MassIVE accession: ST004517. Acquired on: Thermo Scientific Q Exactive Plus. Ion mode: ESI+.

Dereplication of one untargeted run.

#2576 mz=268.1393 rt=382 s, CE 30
strong (>30%): 73.029 [C3H5O2+]
medium (5-30%): 59.050 [C3H7O+] 87.044 [C4H7O2+] 89.060 [C4H9O2+] 133.086 195.122 [C8H19O5+ loss of C2H3NO2] 223.117 [C9H19O6+ loss of CH3NO]
Assignment: Likely formula C10H18O7 ([M+NH4]+, ion C10H22NO7+). Class: Carboxylic acids and derivatives.
Structure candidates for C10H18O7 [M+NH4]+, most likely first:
44% 2-[2-[2-(2-formyloxyethoxy)ethoxy]ethoxy]ethyl formate, O=COCCOCCOCCOCCOC=O
6% O=CC(=O)OCCOCCOCCOCCO (in silico)
50% none of these

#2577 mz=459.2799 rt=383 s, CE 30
strong (>30%): 89.060 [C4H9O2+] 103.039 [C4H7O3+] 133.086
medium (5-30%): 87.044 [C4H7O2+] 177.112 [C8H17O4+] 443.213 459.280 [C20H43O11+ (precursor)]
Assignment: Composition C20H43O11+; not identified further. Class: Organooxygen compounds.

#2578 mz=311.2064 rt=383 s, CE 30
strong (>30%): 89.060 [C4H9O2+] 133.086
medium (5-30%): 59.050 [C3H7O+] 87.044 [C4H7O2+] 103.075 [C5H11O2+] 147.101 [C7H15O3+] 177.112 [C8H17O4+] 195.123 [C8H19O5+] 253.165 [C11H25O6+ loss of C3H6O] 311.205 [C14H31O7+ (precursor)]
Assignment: Composition C14H31O7+; not identified further. Class: Organooxygen compounds.

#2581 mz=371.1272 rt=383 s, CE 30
strong (>30%): 89.060 [C4H9O2+] 192.048 [C10H10NOS+] 207.047 [C11H11O2S+] 234.058 [C12H12NO2S+] 266.084 [C13H16NO3S+] 371.127 [C16H23N2O6S+ (precursor)]
medium (5-30%): 73.029 [C3H5O2+] 91.057 [C4H11S+] 129.054 [C6H9O3+] 130.050 [C5H8NO3+] 133.086 147.065 [C6H11O4+] 164.071 [C9H10NO2+] 165.079 [C9H11NO2+•] 175.021 [C10H7OS+] 177.112 [C8H17O4+] 181.032 [C9H9O2S+] 183.048 [C9H11O2S+] 192.025 198.058 [C9H12NO2S+] 207.089 224.074 [C11H14NO2S+] 240.068 [C11H14NO3S+] 242.084 [C11H16NO3S+] 252.069 [C12H14NO3S+] 312.091 [C14H18NO5S+ loss of C2H5NO] 327.201 329.115 [C14H21N2O5S+ loss of C2H2O] 353.116 [C16H21N2O5S+ loss of H2O] 355.196
weak (<5%): 84.045 [C4H6NO+] 101.060 [C5H9O2+] 174.038 [C10H8NS+] 275.085 [C14H15N2O2S+ loss of C2H8O4] 294.079 [C14H16NO4S+ loss of C2H7NO2] 355.070
Assignment: Likely formula C16H22N2O6S ([M+H]+, ion C16H23N2O6S+). Class: Carboxylic acids and derivatives.

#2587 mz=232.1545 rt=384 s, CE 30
strong (>30%): 160.075 174.128 196.133 [C11H18NO2+ loss of 2 H2O] 214.144 [C11H20NO3+ loss of H2O]
medium (5-30%): 62.061 [C2H8NO+] 86.097 [C5H12N+] 97.101 [C7H13+] 124.112 [C8H14N+] 125.096 [C8H13O+] 215.128 [C11H19O4+ loss of NH3] 215.148
weak (<5%): 55.055 197.137 216.100
Assignment: Composition C11H22NO4+; not identified further.

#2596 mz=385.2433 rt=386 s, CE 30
strong (>30%): 89.060 [C4H9O2+] 133.086
medium (5-30%): 59.050 [C3H7O+] 73.029 [C3H5O2+] 87.044 [C4H7O2+] 103.039 [C4H7O3+] 177.112 [C8H17O4+] 327.202 [C14H31O8+ loss of C3H6O] 351.165 385.244 [C17H37O9+ (precursor)]
Assignment: Likely formula C17H36O9 ([M+H]+, ion C17H37O9+). Class: Organooxygen compounds.
Structure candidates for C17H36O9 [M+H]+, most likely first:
15% COCCOCCOCCOCCOCCOCCOCCOCCO
8% CC(CO)OCCOCCOCCOCCOCCOCCOCCO (in silico)
5% CC(O)COCCOCCOCCOCCOCCOCCOCCO
3% OCCCOCCOCCOCCOCCOCCOCCOCCO (in silico)
69% none of these

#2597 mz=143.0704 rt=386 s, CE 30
strong (>30%): 69.070 [C5H9+ loss of C2H2O3] 120.024
medium (5-30%): 73.066 [C4H9O+ loss of C3H2O2] 97.101 137.151
Assignment: Composition C7H11O3+; not identified further.

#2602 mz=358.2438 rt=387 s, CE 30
strong (>30%): 59.050 [C3H7O+] 89.060 [C4H9O2+] 103.075 [C5H11O2+] 133.086 147.102 [C7H15O3+] 341.217 [C15H33O8+ loss of NH3]
medium (5-30%): 70.066 86.097 116.071 141.101 177.112 [C8H17O4+] 200.139 228.134 342.220 358.243 [C15H36NO8+ (precursor)]
weak (<5%): 80.039 183.113 269.011 274.048
Assignment: Composition C15H36NO8+; not identified further. Class: Organooxygen compounds.

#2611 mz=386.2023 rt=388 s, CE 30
strong (>30%): 73.029 [C3H5O2+] 89.060 [C4H9O2+] 103.039 [C4H7O3+]
medium (5-30%): 59.050 [C3H7O+] 86.097 87.044 [C4H7O2+] 90.063 117.055 [C5H9O3+] 133.086 147.065 [C6H11O4+] 177.112 [C8H17O4+] 191.092 [C8H15O5+] 283.176 [C12H27O7+] 341.181 [C14H29O9+ loss of CH3NO] 351.165 [C15H27O9+ loss of H2O + NH3] 369.176 [C15H29O10+ loss of NH3] 386.204 [C15H32NO10+ (precursor)]
weak (<5%): 103.075 [C5H11O2+] 351.203
Assignment: Composition C15H32NO10+; not identified further. Class: Carboxylic acids and derivatives.

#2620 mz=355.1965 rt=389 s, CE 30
strong (>30%): 73.029 [C3H5O2+] 89.060 [C4H9O2+] 133.086
medium (5-30%): 67.946 88.076 177.112 [C8H17O4+] 214.108 327.201 [C14H31O8+ loss of CO]
Assignment: Likely formula C15H30O9 ([M+H]+, ion C15H31O9+). Class: Carboxylic acids and derivatives.
Structure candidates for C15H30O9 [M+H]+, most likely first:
22% O=COCCOCCOCCOCCOCCOCCOCCO (in silico)
78% none of these

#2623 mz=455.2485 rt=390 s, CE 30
strong (>30%): 87.044 [C4H7O2+] 89.060 [C4H9O2+] 103.039 [C4H7O3+] 133.086
medium (5-30%): 59.050 [C3H7O+] 67.963 131.070 [C6H11O3+] 147.065 [C6H11O4+] 175.096 [C8H15O4+] 177.112 [C8H17O4+] 191.091 [C8H15O5+]
weak (<5%): 104.042 121.086 [C5H13O3+]
Assignment: Composition C20H39O11+; not identified further.
Structure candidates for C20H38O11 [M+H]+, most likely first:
13% O=C1COCCOCCOCCOCCOCCOCCOCCOCCOCCO1 (in silico)
9% COC(=O)CCOCCOCCOCCOCCOCCOCCOCCC(=O)OC
78% none of these

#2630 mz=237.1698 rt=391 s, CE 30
strong (>30%): 59.050 [C3H7O+]
medium (5-30%): 103.076 [C5H11O2+] 117.091 [C6H13O2+] 178.032 237.171 [C11H25O5+ (precursor)]
weak (<5%): 57.034 [C3H5O+]
Assignment: Likely formula C11H24O5 ([M+H]+, ion C11H25O5+). Class: Organooxygen compounds.
